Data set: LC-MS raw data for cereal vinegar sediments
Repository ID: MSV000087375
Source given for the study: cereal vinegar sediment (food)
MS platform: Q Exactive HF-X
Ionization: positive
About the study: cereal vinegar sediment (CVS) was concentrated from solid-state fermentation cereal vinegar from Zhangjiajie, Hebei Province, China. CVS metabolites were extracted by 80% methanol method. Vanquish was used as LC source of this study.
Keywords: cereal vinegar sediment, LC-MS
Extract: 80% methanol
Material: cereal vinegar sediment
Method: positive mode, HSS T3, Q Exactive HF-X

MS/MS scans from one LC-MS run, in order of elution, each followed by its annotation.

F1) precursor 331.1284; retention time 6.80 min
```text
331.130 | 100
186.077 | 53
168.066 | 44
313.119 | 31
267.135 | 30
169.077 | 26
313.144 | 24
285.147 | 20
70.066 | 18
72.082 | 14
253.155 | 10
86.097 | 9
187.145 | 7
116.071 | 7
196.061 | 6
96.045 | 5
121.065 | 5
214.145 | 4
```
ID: Ion formula probably C17H19N2O5+. (p = 0.67).
Assigned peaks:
70.066: C4H8N+
72.082: C4H10N+
86.097: C5H12N+
96.045: C5H6NO+
116.071: C5H10NO2+
121.065: C8H9O+
168.066: C8H10NO3+
169.077: C11H9N2+
186.077: C8H12NO4+
196.061: C9H10NO4+
313.119: C17H17N2O4+ loss of H2O
331.130: C17H19N2O5+ precursor

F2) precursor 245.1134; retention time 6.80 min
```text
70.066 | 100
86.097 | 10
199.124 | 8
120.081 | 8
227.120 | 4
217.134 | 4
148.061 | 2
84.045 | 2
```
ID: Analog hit: Isoleucylglutamate | CCC(C)C(N)C(=O)NC(CCC(=O)O)C(=O)O | [M+H]+ | delta -16.0313 | -CH4. Formula C10H16N2O5, [M+H]+. The link is tentative.
Assigned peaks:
70.066: C4H8N+
84.045: C4H6NO+
86.097: C5H12N+
120.081: C8H10N+
148.061: C5H10NO4+ loss of C5H7NO

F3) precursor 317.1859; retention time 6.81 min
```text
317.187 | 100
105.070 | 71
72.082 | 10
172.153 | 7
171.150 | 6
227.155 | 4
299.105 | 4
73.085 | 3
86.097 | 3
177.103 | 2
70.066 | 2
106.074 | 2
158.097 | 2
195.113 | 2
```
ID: Best formula C18H24N2O3 as [M+H]+; not identified further.
Assigned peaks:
72.082: C4H10N+
105.070: C8H9+
171.150: C9H19N2O+
227.155: C15H19N2+ loss of C3H6O3
317.187: C18H25N2O3+ precursor

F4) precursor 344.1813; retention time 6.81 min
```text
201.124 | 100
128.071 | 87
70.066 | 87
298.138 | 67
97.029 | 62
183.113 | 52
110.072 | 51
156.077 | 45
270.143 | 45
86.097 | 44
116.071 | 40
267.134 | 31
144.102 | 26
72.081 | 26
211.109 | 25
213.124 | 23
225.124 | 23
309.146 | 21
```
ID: C15H26N3O6+; most likely C15H25N3O6 as [M+H]+. No structure assigned. (p = 0.98).
Assigned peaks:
70.066: C4H8N+
72.081: C4H10N+
86.097: C5H12N+
97.029: C5H5O2+
110.072: C5H8N3+
116.071: C5H10NO2+
128.071: C6H10NO2+
144.102: C7H14NO2+
156.077: C6H10N3O2+
183.113: C9H15N2O2+
201.124: C9H17N2O3+
211.109: C10H15N2O3+
213.124: C10H17N2O3+
225.124: C11H17N2O3+
267.134: C13H19N2O4+ loss of C2H7NO2
309.146: C15H21N2O5+ loss of H2O + NH3

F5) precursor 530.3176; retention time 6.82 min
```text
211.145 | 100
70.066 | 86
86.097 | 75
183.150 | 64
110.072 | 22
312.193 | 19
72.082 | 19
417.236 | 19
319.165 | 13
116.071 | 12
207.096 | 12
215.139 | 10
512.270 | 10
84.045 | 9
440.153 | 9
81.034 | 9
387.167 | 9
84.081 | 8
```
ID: C24H44N5O8+; most likely C24H43N5O8 as [M+H]+. No structure assigned. Class: Polypeptides. (p = 0.99).
Assigned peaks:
70.066: C4H8N+
72.082: C4H10N+
81.034: C5H5O+
84.045: C4H6NO+
84.081: C5H10N+
86.097: C5H12N+
110.072: C5H8N3+
116.071: C5H10NO2+
183.150: C10H19N2O+
211.145: C11H19N2O2+
215.139: C10H19N2O3+
312.193: C15H26N3O4+
417.236: C18H33N4O7+

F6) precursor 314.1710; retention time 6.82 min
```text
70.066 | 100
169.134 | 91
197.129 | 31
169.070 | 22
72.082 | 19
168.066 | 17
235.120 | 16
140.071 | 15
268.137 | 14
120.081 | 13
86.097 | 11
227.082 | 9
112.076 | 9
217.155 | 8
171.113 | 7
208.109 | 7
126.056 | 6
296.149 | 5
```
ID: C14H24N3O5+; most likely C14H23N3O5 as [M+H]+. No structure assigned. (p = 0.97).
Assigned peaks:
70.066: C4H8N+
72.082: C4H10N+
86.097: C5H12N+
112.076: C6H10NO+
120.081: C8H10N+
126.056: C6H8NO2+
140.071: C7H10NO2+
168.066: C8H10NO3+
169.134: C9H17N2O+
171.113: C8H15N2O2+
197.129: C10H17N2O2+
208.109: C10H14N3O2+
217.155: C10H21N2O3+ loss of C4H3NO2

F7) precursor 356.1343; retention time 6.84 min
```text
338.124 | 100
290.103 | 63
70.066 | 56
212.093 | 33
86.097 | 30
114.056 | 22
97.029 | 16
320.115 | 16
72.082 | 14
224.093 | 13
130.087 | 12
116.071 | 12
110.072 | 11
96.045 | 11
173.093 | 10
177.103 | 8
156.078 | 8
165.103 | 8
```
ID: Ion formula probably C16H22NO8+. (p = 0.52).
Assigned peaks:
70.066: C4H8N+
72.082: C4H10N+
86.097: C5H12N+
96.045: C5H6NO+
97.029: C5H5O2+
114.056: C5H8NO2+
116.071: C5H10NO2+
130.087: C6H12NO2+
212.093: C10H14NO4+
224.093: C11H14NO4+
290.103: C15H16NO5+ loss of CH6O3
320.115: C16H18NO6+ loss of 2 H2O
338.124: C16H20NO7+ loss of H2O

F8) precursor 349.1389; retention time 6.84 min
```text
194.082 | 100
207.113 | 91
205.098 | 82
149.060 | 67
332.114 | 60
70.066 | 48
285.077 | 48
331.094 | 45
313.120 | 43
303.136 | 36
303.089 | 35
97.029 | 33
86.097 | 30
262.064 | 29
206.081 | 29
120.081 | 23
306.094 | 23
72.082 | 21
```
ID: Ion formula probably C17H21N2O6+. (p = 0.82).
Assigned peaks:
70.066: C4H8N+
72.082: C4H10N+
86.097: C5H12N+
97.029: C5H5O2+
120.081: C8H10N+
149.060: C9H9O2+
194.082: C10H12NO3+
205.098: C11H13N2O2+
206.081: C11H12NO3+
207.113: C11H15N2O2+
262.064: C17H10O3+•
285.077: C16H13O5+ loss of CH8N2O
303.136: C16H19N2O4+ loss of CH2O2
313.120: C17H17N2O4+ loss of 2 H2O
332.114: C17H18NO6+ loss of NH3

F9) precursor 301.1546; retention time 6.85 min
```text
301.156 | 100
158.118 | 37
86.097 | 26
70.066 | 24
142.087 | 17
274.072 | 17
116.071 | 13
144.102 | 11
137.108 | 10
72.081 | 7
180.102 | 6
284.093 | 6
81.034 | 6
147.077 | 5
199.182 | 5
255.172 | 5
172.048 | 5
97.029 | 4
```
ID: The ion is C17H21N2O3+. (p = 0.98).
Assigned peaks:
70.066: C4H8N+
72.081: C4H10N+
81.034: C5H5O+
86.097: C5H12N+
97.029: C5H5O2+
116.071: C5H10NO2+
137.108: C8H13N2+
142.087: C7H12NO2+
144.102: C7H14NO2+
147.077: C5H11N2O3+
158.118: C8H16NO2+
180.102: C10H14NO2+
301.156: C17H21N2O3+ precursor

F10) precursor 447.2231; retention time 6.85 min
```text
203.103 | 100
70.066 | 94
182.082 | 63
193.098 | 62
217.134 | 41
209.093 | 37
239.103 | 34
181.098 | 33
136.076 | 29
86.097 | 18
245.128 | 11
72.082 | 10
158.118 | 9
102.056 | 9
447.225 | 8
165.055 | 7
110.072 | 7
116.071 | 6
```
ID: C22H31N4O6+; most likely C22H30N4O6 as [M+H]+. No structure assigned. Class: Polypeptides. (p = 0.97).
Assigned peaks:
70.066: C4H8N+
72.082: C4H10N+
86.097: C5H12N+
102.056: C4H8NO2+
110.072: C5H8N3+
116.071: C5H10NO2+
136.076: C8H10NO+
158.118: C8H16NO2+
165.055: C9H9O3+
181.098: C9H13N2O2+
182.082: C9H12NO3+
193.098: C10H13N2O2+
203.103: C8H15N2O4+
209.093: C10H13N2O3+
217.134: C13H17N2O+
239.103: C11H15N2O4+
447.225: C22H31N4O6+ precursor

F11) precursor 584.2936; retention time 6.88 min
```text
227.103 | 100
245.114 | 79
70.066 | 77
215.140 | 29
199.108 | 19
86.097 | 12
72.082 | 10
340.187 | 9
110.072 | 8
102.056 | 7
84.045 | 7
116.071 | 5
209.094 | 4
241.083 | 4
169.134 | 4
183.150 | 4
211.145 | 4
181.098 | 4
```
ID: C26H42N5O10+; most likely C26H41N5O10 as [M+H]+. No structure assigned. Class: Polypeptides. (p = 0.95).
Assigned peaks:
70.066: C4H8N+
72.082: C4H10N+
84.045: C4H6NO+
86.097: C5H12N+
102.056: C4H8NO2+
110.072: C5H8N3+
116.071: C5H10NO2+
199.108: C9H15N2O3+
209.094: C10H13N2O3+
215.140: C10H19N2O3+
227.103: C10H15N2O4+
241.083: C10H13N2O5+
245.114: C10H17N2O5+
340.187: C16H26N3O5+

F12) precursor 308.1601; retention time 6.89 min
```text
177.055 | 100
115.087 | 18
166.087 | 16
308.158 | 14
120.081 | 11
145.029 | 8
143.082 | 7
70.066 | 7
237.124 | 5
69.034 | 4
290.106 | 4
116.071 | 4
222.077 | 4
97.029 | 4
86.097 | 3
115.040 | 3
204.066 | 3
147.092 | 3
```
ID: C15H22N3O4+; most likely C15H21N3O4 as [M+H]+. No structure assigned. (p = 0.96).
Assigned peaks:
69.034: C4H5O+
70.066: C4H8N+
115.087: C5H11N2O+
116.071: C5H10NO2+
120.081: C8H10N+
143.082: C6H11N2O2+
145.029: C9H5O2+
166.087: C9H12NO2+
177.055: C10H9O3+
237.124: C12H17N2O3+ loss of C3H5NO

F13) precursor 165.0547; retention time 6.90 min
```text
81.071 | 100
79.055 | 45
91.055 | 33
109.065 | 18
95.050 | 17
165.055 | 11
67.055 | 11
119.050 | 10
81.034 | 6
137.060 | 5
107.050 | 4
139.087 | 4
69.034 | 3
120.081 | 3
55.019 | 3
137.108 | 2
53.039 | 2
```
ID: The ion is C9H9O3+. (p = 1.00).
Assigned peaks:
67.055: C5H7+ loss of C4H2O3
79.055: C6H7+ loss of C3H2O3
81.034: C5H5O+ loss of C4H4O2
81.071: C6H9+ loss of C3O3
91.055: C7H7+ loss of C2H2O3
95.050: C6H7O+ loss of C3H2O2
109.065: C7H9O+ loss of C2O2
119.050: C8H7O+ loss of CH2O2
137.060: C8H9O2+ loss of CO
165.055: C9H9O3+ precursor

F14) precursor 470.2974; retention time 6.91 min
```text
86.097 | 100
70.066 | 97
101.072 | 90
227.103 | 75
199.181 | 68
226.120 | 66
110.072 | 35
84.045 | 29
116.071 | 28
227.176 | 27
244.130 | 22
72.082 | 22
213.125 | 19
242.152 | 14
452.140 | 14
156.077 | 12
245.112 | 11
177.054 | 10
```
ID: C22H40N5O6+; most likely C22H39N5O6 as [M+H]+. No structure assigned. (p = 0.99).
Assigned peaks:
70.066: C4H8N+
72.082: C4H10N+
84.045: C4H6NO+
86.097: C5H12N+
101.072: C4H9N2O+
110.072: C5H8N3+
116.071: C5H10NO2+
156.077: C6H10N3O2+
177.054: C8H7N3O2+•
199.181: C11H23N2O+
213.125: C10H17N2O3+
226.120: C10H16N3O3+
227.103: C10H15N2O4+
227.176: C12H23N2O2+
242.152: C11H20N3O3+
244.130: C10H18N3O4+
245.112: C8H15N5O4+•

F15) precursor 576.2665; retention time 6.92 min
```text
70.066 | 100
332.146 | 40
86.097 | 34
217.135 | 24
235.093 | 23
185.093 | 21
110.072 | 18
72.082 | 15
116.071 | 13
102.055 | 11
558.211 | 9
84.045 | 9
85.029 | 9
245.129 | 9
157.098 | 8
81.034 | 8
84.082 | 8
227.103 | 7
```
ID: C27H38N5O9+; most likely C27H37N5O9 as [M+H]+. No structure assigned. Class: Polypeptides. (p = 0.95).
Assigned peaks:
70.066: C4H8N+
72.082: C4H10N+
81.034: C5H5O+
84.045: C4H6NO+
84.082: C5H10N+
85.029: C4H5O2+
86.097: C5H12N+
102.055: C4H8NO2+
110.072: C5H8N3+
116.071: C5H10NO2+
157.098: C7H13N2O2+
185.093: C8H13N2O3+
217.135: C13H17N2O+
227.103: C10H15N2O4+
235.093: C8H15N2O6+
245.129: C14H17N2O2+
332.146: C13H22N3O7+

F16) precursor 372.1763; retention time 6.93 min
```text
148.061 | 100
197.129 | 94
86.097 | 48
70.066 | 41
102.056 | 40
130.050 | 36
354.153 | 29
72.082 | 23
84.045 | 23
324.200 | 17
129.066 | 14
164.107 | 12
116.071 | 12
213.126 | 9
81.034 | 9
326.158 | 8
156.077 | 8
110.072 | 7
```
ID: C16H26N3O7+; most likely C16H25N3O7 as [M+H]+. No structure assigned. (p = 0.96).
Assigned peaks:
70.066: C4H8N+
72.082: C4H10N+
81.034: C5H5O+
84.045: C4H6NO+
86.097: C5H12N+
102.056: C4H8NO2+
110.072: C5H8N3+
116.071: C5H10NO2+
129.066: C5H9N2O2+
130.050: C5H8NO3+
148.061: C5H10NO4+
156.077: C6H10N3O2+
164.107: C10H14NO+
197.129: C10H17N2O2+

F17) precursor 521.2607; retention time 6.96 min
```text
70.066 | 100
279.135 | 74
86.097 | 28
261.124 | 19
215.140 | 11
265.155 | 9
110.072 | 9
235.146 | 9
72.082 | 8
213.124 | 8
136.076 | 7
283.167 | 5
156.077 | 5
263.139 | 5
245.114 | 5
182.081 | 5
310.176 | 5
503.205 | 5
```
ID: C25H37N4O8+; most likely C25H36N4O8 as [M+H]+. No structure assigned. (p = 1.00).
Assigned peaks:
70.066: C4H8N+
72.082: C4H10N+
86.097: C5H12N+
110.072: C5H8N3+
136.076: C8H10NO+
156.077: C6H10N3O2+
182.081: C9H12NO3+
213.124: C10H17N2O3+
215.140: C10H19N2O3+
235.146: C13H19N2O2+
245.114: C10H17N2O5+
261.124: C14H17N2O3+
265.155: C14H21N2O3+
279.135: C14H19N2O4+
283.167: C14H23N2O4+

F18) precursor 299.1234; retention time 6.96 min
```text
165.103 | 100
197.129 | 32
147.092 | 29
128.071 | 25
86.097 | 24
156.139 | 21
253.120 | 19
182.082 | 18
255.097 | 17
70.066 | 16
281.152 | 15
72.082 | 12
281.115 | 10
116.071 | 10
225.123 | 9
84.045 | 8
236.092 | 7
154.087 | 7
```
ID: The ion is C13H19N2O6+. (p = 0.99).
Assigned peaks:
70.066: C4H8N+
72.082: C4H10N+
84.045: C4H6NO+
86.097: C5H12N+
116.071: C5H10NO2+
128.071: C6H10NO2+
147.092: C9H11N2+
154.087: C8H12NO2+
165.103: C9H13N2O+
182.082: C9H12NO3+
197.129: C10H17N2O2+
236.092: C12H14NO4+ loss of CH5NO2
253.120: C12H17N2O4+ loss of CH2O2
281.115: C13H17N2O5+ loss of H2O

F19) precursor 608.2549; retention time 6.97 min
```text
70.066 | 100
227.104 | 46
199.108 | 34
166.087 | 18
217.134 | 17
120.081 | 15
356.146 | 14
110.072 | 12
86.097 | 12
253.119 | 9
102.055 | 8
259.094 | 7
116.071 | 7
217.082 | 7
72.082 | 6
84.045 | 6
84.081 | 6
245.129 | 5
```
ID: C27H38N5O11+; most likely C27H37N5O11 as [M+H]+. No structure assigned. Class: Polypeptides. (p = 0.98).
Assigned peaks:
70.066: C4H8N+
72.082: C4H10N+
84.045: C4H6NO+
84.081: C5H10N+
86.097: C5H12N+
102.055: C4H8NO2+
110.072: C5H8N3+
116.071: C5H10NO2+
120.081: C8H10N+
166.087: C9H12NO2+
199.108: C9H15N2O3+
217.082: C8H13N2O5+
217.134: C13H17N2O+
227.104: C10H15N2O4+
245.129: C14H17N2O2+
253.119: C12H17N2O4+
259.094: C10H15N2O6+
356.146: C15H22N3O7+

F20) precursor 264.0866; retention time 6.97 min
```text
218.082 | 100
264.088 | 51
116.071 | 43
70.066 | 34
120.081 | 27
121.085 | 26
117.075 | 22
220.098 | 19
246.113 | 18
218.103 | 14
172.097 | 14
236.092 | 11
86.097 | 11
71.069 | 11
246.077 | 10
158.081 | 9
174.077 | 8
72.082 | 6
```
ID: The ion is C13H14NO5+. (p = 0.98).
Assigned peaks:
70.066: C4H8N+
116.071: C5H10NO2+
120.081: C8H10N+
218.082: C12H12NO3+ loss of CH2O2
220.098: C12H14NO3+ loss of CO2
236.092: C12H14NO4+ loss of CO
246.077: C13H12NO4+ loss of H2O
264.088: C13H14NO5+ precursor

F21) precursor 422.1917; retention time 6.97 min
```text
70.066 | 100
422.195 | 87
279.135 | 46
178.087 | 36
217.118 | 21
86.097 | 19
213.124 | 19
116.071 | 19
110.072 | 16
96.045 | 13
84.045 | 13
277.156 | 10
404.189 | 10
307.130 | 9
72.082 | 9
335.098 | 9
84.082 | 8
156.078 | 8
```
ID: C20H28N3O7+; most likely C20H27N3O7 as [M+H]+. No structure assigned. (p = 0.96).
Assigned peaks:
70.066: C4H8N+
72.082: C4H10N+
84.045: C4H6NO+
84.082: C5H10N+
86.097: C5H12N+
96.045: C5H6NO+
110.072: C5H8N3+
116.071: C5H10NO2+
156.078: C6H10N3O2+
178.087: C10H12NO2+
213.124: C10H17N2O3+
277.156: C15H21N2O3+
279.135: C14H19N2O4+
307.130: C15H19N2O5+
422.195: C20H28N3O7+ precursor

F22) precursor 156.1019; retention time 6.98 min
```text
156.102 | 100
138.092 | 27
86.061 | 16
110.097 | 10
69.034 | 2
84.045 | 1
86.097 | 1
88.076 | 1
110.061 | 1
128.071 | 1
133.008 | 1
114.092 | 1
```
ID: The ion is C8H14NO2+. (p = 1.00).
Assigned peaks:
69.034: C4H5O+ loss of C4H9NO
86.061: C4H8NO+ loss of C4H6O
110.097: C7H12N+ loss of CH2O2
138.092: C8H12NO+ loss of H2O
156.102: C8H14NO2+ precursor

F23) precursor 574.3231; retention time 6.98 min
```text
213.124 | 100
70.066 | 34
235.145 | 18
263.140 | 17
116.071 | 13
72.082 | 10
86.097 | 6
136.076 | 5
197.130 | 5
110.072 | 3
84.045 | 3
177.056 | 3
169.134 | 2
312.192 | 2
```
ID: The ion is C29H44N5O7+. Class: Polypeptides. (p = 0.99).
Assigned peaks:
70.066: C4H8N+
72.082: C4H10N+
86.097: C5H12N+
116.071: C5H10NO2+
136.076: C8H10NO+
197.130: C10H17N2O2+
213.124: C10H17N2O3+
235.145: C13H19N2O2+
263.140: C14H19N2O3+

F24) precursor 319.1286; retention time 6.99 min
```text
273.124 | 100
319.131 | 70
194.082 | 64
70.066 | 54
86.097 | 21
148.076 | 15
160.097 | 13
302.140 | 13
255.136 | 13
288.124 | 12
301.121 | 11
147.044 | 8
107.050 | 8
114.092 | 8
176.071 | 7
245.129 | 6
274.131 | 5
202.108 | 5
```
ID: C16H19N2O5+; most likely C16H18N2O5 as [M+H]+. No structure assigned. (p = 0.85).
Assigned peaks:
70.066: C4H8N+
86.097: C5H12N+
107.050: C7H7O+
114.092: C6H12NO+
147.044: C9H7O2+
148.076: C9H10NO+
160.097: C7H14NO3+
176.071: C10H10NO2+
194.082: C10H12NO3+
245.129: C14H17N2O2+ loss of C2H2O3
273.124: C15H17N2O3+ loss of CH2O2
319.131: C16H19N2O5+ precursor

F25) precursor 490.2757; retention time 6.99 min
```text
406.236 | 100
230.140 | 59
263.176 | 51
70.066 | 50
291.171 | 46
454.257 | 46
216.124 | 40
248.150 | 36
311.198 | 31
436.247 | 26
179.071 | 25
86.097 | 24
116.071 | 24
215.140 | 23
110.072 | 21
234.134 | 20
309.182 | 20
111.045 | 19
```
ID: C22H40N3O9+; most likely C22H39N3O9 as [M+H]+. No structure assigned. Class: Carboxylic acids and derivatives. (p = 0.97).
Assigned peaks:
70.066: C4H8N+
86.097: C5H12N+
110.072: C5H8N3+
111.045: C6H7O2+
116.071: C5H10NO2+
179.071: C10H11O3+
215.140: C10H19N2O3+
216.124: C10H18NO4+
230.140: C11H20NO4+
234.134: C10H20NO5+
248.150: C11H22NO5+
263.176: C15H23N2O2+
309.182: C16H25N2O4+
311.198: C16H27N2O4+
406.236: C21H32N3O5+ loss of CH8O4
436.247: C22H34N3O6+ loss of 3 H2O
454.257: C22H36N3O7+ loss of 2 H2O

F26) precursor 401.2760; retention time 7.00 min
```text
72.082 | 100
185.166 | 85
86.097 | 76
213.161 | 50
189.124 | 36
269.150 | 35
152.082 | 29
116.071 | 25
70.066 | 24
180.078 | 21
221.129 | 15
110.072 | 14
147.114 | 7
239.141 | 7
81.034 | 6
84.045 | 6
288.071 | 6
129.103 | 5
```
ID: C19H37N4O5+; most likely C19H36N4O5 as [M+H]+. No structure assigned. Class: Polypeptides. (p = 0.92).
Assigned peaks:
70.066: C4H8N+
72.082: C4H10N+
81.034: C5H5O+
84.045: C4H6NO+
86.097: C5H12N+
110.072: C5H8N3+
116.071: C5H10NO2+
129.103: C6H13N2O+
147.114: C6H15N2O2+
152.082: C7H10N3O+
180.078: C8H10N3O2+
185.166: C10H21N2O+
189.124: C8H17N2O3+
213.161: C11H21N2O2+
239.141: C12H19N2O3+
269.150: C13H21N2O4+

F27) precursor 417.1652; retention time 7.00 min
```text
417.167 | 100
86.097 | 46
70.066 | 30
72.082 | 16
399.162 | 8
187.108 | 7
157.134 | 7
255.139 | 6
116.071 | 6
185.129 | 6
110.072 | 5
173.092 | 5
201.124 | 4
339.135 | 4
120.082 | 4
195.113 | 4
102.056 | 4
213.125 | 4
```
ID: Formula C21H24N2O7 ([M+H]+), rings plus double bonds: 11. No structure assigned.
Assigned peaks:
70.066: C4H8N+
72.082: C4H10N+
86.097: C5H12N+
102.056: C4H8NO2+
116.071: C5H10NO2+
120.082: C8H10N+
157.134: C8H17N2O+
173.092: C7H13N2O3+
185.129: C9H17N2O2+
187.108: C8H15N2O3+
195.113: C10H15N2O2+
201.124: C9H17N2O3+
213.125: C10H17N2O3+
255.139: C17H19O2+
339.135: C19H19N2O4+ loss of C2H6O3
417.167: C21H25N2O7+ precursor

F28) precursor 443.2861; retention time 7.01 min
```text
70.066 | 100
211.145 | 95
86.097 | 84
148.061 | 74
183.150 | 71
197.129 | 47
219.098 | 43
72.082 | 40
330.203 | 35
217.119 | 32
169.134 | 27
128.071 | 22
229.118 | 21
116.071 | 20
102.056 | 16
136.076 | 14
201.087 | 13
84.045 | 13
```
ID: C21H39N4O6+; most likely C21H38N4O6 as [M+H]+. No structure assigned. Class: Polypeptides. (p = 0.97).
Assigned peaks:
70.066: C4H8N+
72.082: C4H10N+
84.045: C4H6NO+
86.097: C5H12N+
102.056: C4H8NO2+
116.071: C5H10NO2+
128.071: C6H10NO2+
136.076: C8H10NO+
148.061: C5H10NO4+
169.134: C9H17N2O+
183.150: C10H19N2O+
197.129: C10H17N2O2+
201.087: C8H13N2O4+
211.145: C11H19N2O2+
217.119: C9H17N2O4+
219.098: C8H15N2O5+
229.118: C10H17N2O4+
330.203: C15H28N3O5+

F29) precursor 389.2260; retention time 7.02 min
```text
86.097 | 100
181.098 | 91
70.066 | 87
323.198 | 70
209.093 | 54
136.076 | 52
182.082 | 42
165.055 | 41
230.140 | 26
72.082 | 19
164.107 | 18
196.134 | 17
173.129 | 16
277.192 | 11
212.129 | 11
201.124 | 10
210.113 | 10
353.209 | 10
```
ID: The ion is C18H33N2O7+. Class: Carboxylic acids and derivatives. (p = 0.94).
Assigned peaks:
70.066: C4H8N+
72.082: C4H10N+
86.097: C5H12N+
136.076: C8H10NO+
164.107: C10H14NO+
165.055: C9H9O3+
173.129: C8H17N2O2+
181.098: C9H13N2O2+
182.082: C9H12NO3+
196.134: C11H18NO2+
201.124: C9H17N2O3+
209.093: C10H13N2O3+
210.113: C11H16NO3+
212.129: C11H18NO3+
230.140: C11H20NO4+
277.192: C16H25N2O2+
323.198: C17H27N2O4+ loss of CH6O3
353.209: C18H29N2O5+ loss of 2 H2O
